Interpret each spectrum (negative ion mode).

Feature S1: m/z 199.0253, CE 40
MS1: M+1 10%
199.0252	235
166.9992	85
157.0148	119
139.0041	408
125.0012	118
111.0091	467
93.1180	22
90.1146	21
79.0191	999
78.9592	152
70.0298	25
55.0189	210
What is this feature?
The ion is C8H7O6-. Elutes at 1.0 min.
Annotated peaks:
- 55.0189 C3H3O-
- 79.0191 C5H3O-
- 111.0091 C5H3O3-
- 157.0148 C6H5O5-
- 199.0252 C8H7O6- precursor

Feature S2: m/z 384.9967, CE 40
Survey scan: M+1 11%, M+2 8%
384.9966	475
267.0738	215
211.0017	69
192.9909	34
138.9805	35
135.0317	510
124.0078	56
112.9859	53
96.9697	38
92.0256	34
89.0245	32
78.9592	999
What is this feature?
Formula only (level 4): C8H12N4O10P2, [M-H]-. Elutes at 0.7 min.
Annotated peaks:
- 78.9592 O3P-
- 135.0317 C5H3N4O-
- 211.0017 C5H8O7P-
- 384.9966 C8H11N4O10P2- precursor

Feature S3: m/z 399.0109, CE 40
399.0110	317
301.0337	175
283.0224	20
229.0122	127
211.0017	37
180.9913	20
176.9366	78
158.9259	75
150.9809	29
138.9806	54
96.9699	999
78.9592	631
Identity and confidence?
C8H17O14P2-; most likely C8H18O14P2 as [M-H]-. No structure assigned. Elutes at 0.6 min.
Annotated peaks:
- 78.9592 O3P-
- 96.9699 H2O4P-
- 138.9806 C2H4O5P-
- 229.0122 C5H10O8P-
- 301.0337 C8H14O10P-
- 399.0110 C8H17O14P2- precursor
Ranked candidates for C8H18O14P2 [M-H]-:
- O=C(C(O)C(O)COP(=O)(O)O)C(O)C(O)C(O)COP(=O)(O)O (in silico) 19%
- O=P(O)(O)OCC(O)C(O)C1OC(OP(=O)(O)O)C(O)C(O)C1O 4%
- not listed 77%

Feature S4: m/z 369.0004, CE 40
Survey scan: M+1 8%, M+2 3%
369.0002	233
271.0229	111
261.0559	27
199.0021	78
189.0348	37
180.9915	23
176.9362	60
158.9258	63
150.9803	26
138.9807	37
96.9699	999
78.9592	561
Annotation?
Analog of Fructose 1,6-biphosphate (O=C(C(O)COP(=O)(O)O)C(O)C(O)COP(=O)(O)O); mass difference +30.0106, +CH2O. So [M-H]- of C7H16O13P2. Elutes at 0.6 min.
Annotated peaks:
- 78.9592 O3P-
- 96.9699 H2O4P-
- 138.9807 C2H4O5P-
- 150.9803 C3H4O5P-
- 180.9915 C4H6O6P-
- 199.0021 C4H8O7P-
- 271.0229 C7H12O9P-
- 369.0002 C7H15O13P2- precursor

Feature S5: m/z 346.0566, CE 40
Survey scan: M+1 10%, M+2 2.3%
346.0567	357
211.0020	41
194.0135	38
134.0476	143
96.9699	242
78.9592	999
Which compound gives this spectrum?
Putatively adenosine 5'-monophosphate (C10H14N5O7P, [M-H]-): C1(n2cnc3c(N)ncnc32)OC(COP(=O)(O)O)C(O)C1O Ambiguous: 3'-AMP (Nc1ncnc2c1ncn2C1OC(CO)C(OP(=O)(O)O)C1O) fits too. Elutes at 1.0 min.
Annotated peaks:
- 78.9592 O3P-
- 96.9699 H2O4P-
- 134.0476 C5H4N5-
- 211.0020 C5H8O7P-
- 346.0567 C10H13N5O7P- precursor

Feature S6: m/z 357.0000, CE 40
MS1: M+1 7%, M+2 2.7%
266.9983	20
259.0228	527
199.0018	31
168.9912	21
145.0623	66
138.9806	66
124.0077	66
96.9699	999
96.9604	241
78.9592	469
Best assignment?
The ion is C6H15O13P2-. Elutes at 0.6 min.
Annotated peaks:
- 78.9592 O3P-
- 96.9699 H2O4P-
- 138.9806 C2H4O5P-
- 259.0228 C6H12O9P-

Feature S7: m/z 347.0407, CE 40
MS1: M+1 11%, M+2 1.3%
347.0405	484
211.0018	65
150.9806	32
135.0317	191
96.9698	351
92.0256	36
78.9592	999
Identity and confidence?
[M-H]-, C10H13N4O8P, O=c1[nH]cnc2c1ncn2C1OC(COP(=O)(O)O)C(O)C1O, Inosine-5'-monophosphate [level 2]. Elutes at 0.7 min.
Annotated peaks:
- 78.9592 O3P- metaphosphate
- 92.0256 C4H2N3-
- 96.9698 H2O4P- dihydrogen phosphate
- 135.0317 C5H3N4O- (piece *n1cnc2c(=O)[nH]cnc21)
- 150.9806 C3H4O5P-
- 211.0018 C5H8O7P- (piece *C1OC(COP(=O)(O)O)C(O)C1O)
- 347.0405 C10H12N4O8P- precursor

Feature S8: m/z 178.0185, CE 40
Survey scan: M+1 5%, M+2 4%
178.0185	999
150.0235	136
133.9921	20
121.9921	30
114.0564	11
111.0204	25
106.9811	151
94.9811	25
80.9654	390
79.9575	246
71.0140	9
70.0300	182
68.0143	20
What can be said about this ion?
C5H8NO4S-; most likely C5H9NO4S as [M-H]-. No structure assigned. Elutes at 0.7 min.
Annotated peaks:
- 68.0143 C3H2NO-
- 70.0300 C3H4NO-
- 80.9654 HO3S-
- 94.9811 CH3O3S-
- 106.9811 C2H3O3S-
- 121.9921 C2H4NO3S-
- 133.9921 C3H4NO3S-
- 150.0235 C4H8NO3S-
- 178.0185 C5H8NO4S- precursor
Ranked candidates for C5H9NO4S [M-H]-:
- O=CC=CNCCS(=O)(=O)O (in silico) 16%
- 2-(prop-2-enoylamino)ethanesulfonic acid, C=CC(=O)NCCS(=O)(=O)O 6%
- C=CN(C=O)CCS(=O)(=O)O (in silico) 4%
- not listed 74%

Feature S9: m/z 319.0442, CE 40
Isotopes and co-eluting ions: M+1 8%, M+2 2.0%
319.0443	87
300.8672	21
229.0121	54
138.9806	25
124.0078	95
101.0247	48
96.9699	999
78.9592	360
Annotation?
C8H16O11P-; most likely C8H17O11P as [M-H]-. No structure assigned. Elutes at 0.6 min.
Annotated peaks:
- 78.9592 O3P-
- 96.9699 H2O4P-
- 101.0247 C4H5O3-
- 229.0121 C5H10O8P-
- 319.0443 C8H16O11P- precursor
Ranked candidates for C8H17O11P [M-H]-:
- O=C(C(O)C(O)COP(=O)(O)O)C(O)C(O)C(O)CO (in silico) 9%
- O=P(O)(O)OC1OC(C(O)C(O)CO)C(O)C(O)C1O 4%
- not listed 87%

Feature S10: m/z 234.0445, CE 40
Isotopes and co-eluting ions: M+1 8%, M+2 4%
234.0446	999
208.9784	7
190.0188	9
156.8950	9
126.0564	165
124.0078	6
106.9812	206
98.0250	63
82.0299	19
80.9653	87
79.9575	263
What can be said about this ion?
The ion is C8H12NO5S-. Elutes at 1.2 min.
Annotated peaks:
- 80.9653 HO3S-
- 82.0299 C4H4NO-
- 98.0250 C4H4NO2-
- 106.9812 C2H3O3S-
- 126.0564 C6H8NO2-
- 234.0446 C8H12NO5S- precursor

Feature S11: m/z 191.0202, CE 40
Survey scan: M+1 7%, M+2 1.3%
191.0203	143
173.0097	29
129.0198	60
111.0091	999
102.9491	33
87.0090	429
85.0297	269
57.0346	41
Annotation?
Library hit: Citric acid; C6H8O7; [M-H]-; O=C(O)CC(O)(CC(=O)O)C(=O)O. Elutes at 0.6 min.
Annotated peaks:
- 57.0346 C3H5O-
- 85.0297 C4H5O2-
- 87.0090 C3H3O3-
- 111.0091 C5H3O3-
- 129.0198 C5H5O4-
- 173.0097 C6H5O6-
- 191.0203 C6H7O7- precursor

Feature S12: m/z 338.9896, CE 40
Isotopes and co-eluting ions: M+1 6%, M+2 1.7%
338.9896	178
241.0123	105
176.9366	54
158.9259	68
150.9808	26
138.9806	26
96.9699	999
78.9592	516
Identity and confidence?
C6H13O12P2-; most likely C6H14O12P2 as [M-H]-. No structure assigned. Elutes at 0.6 min.
Annotated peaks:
- 78.9592 O3P-
- 96.9699 H2O4P-
- 241.0123 C6H10O8P-
- 338.9896 C6H13O12P2- precursor
Ranked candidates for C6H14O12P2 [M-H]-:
- Fosfructose, O=P(O)(O)OCC1OC(O)(COP(=O)(O)O)C(O)C1O 30%
- 1,6-di-O-phosphono-fructose, O=C(COP(=O)(O)O)C(O)C(O)C(O)COP(=O)(O)O 14%
- Fructose 2,6-bisphosphate, O=P(O)(O)OCC1OC(CO)(OP(=O)(O)O)C(O)C1O 13%
- not listed 43%

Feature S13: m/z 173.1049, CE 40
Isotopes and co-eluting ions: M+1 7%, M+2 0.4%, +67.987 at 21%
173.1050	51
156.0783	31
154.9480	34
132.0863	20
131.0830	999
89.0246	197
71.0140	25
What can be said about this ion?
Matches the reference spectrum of Arginine. Formula C6H14N4O2, ion [M-H]-, structure N=C(N)NCCCC(N)C(=O)O. Elutes at 0.8 min.
Annotated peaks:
- 131.0830 C5H11N2O2-
- 156.0783 C6H10N3O2-
- 173.1050 C6H13N4O2- precursor

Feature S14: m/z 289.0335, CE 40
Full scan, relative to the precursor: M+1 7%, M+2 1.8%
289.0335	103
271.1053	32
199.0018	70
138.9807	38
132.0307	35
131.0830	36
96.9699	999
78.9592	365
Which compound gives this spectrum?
C7H14O10P-; most likely C7H15O10P as [M-H]-. No structure assigned. Elutes at 0.6 min.
Annotated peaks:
- 78.9592 O3P-
- 96.9699 H2O4P-
- 199.0018 C4H8O7P-
- 289.0335 C7H14O10P- precursor
Ranked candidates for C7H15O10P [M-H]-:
- Sedoheptulose 7-phosphate, O=C(CO)C(O)C(O)C(O)C(O)COP(=O)(O)O 49%
- O=P(O)(O)OCC1OC(O)(CO)C(O)C(O)C1O 4%
- not listed 47%

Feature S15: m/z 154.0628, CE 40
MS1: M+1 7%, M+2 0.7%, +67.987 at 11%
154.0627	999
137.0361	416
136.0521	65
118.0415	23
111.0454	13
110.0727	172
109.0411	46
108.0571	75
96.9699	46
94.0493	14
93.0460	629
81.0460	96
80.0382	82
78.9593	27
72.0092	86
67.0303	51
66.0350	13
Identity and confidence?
Neutral formula C6H9N3O2 ([M-H]-); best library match histidine, SMILES NC(Cc1c[nH]cn1)C(=O)O. Elutes at 0.7 min.
Annotated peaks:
- 66.0350 C4H4N-
- 67.0303 C3H3N2-
- 72.0092 C2H2NO2-
- 80.0382 C4H4N2-•
- 81.0460 C4H5N2- (piece *Cc1c[nH]cn1)
- 93.0460 C5H5N2-
- 108.0571 C5H6N3-
- 109.0411 C5H5N2O-
- 110.0727 C5H8N3-
- 118.0415 C6H4N3-
- 136.0521 C6H6N3O-
- 137.0361 C6H5N2O2-
- 154.0627 C6H8N3O2- precursor

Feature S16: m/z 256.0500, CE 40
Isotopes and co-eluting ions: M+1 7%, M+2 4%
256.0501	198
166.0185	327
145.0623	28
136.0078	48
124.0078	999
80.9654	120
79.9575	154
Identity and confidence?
The ion is C7H14NO7S-. Elutes at 0.7 min.
Annotated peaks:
- 80.9654 HO3S-
- 124.0078 C2H6NO3S-
- 136.0078 C3H6NO3S-
- 166.0185 C4H8NO4S-
- 256.0501 C7H14NO7S- precursor

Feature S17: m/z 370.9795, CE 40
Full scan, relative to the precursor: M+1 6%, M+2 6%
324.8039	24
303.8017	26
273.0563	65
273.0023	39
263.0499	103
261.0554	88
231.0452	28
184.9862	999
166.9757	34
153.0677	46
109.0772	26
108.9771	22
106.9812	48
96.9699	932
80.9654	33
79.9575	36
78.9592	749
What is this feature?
The ion is C6H13O14P2-. Elutes at 0.6 min.
Annotated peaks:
- 78.9592 O3P-
- 96.9699 H2O4P-
- 184.9862 C3H6O7P-

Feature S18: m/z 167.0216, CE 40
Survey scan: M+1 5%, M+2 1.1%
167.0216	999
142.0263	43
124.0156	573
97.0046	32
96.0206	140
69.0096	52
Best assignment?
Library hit: Uric acid; C5H4N4O3; [M-H]-; O=c1[nH]c(=O)c2[nH]c(=O)[nH]c2[nH]1. Elutes at 0.7 min.
Annotated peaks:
- 69.0096 C2HN2O-
- 96.0206 C3H2N3O-
- 97.0046 C3HN2O2-
- 124.0156 C4H2N3O2-
- 167.0216 C5H3N4O3- precursor

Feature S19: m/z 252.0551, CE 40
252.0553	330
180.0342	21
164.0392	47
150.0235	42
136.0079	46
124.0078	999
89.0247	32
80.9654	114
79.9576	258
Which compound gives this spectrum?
C8H14NO6S-; most likely C8H15NO6S as [M-H]-. No structure assigned. Elutes at 0.7 min.
Annotated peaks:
- 80.9654 HO3S-
- 124.0078 C2H6NO3S-
- 136.0079 C3H6NO3S-
- 150.0235 C4H8NO3S-
- 164.0392 C5H10NO3S-
- 252.0553 C8H14NO6S- precursor

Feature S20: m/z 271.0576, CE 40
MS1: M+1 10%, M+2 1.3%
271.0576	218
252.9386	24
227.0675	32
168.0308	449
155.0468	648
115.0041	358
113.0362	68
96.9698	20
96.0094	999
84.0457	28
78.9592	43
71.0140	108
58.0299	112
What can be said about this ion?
The ion is C10H11N2O7-. Likely class: Carboxylic acids and derivatives. Elutes at 0.6 min.
Annotated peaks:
- 58.0299 C2H4NO-
- 71.0140 C3H3O2-
- 96.0094 C4H2NO2-
- 113.0362 C4H5N2O2-
- 115.0041 C4H3O4-
- 155.0468 C6H7N2O3-
- 168.0308 C7H6NO4-
- 271.0576 C10H11N2O7- precursor

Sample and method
Source: Homo sapiens
Mass spectrometer: Thermo Q Exactive HF-X Orbitrap
Method: reversed phase C18, negative mode
Treatment: untreated control
Material: monocytes (cultured cells)
Run details: sample source: Cultured cells; chromatography: Reversed phase; ACQUITY UPLC BEH C18 (100 x 2.1mm,1.7um)
Dataset: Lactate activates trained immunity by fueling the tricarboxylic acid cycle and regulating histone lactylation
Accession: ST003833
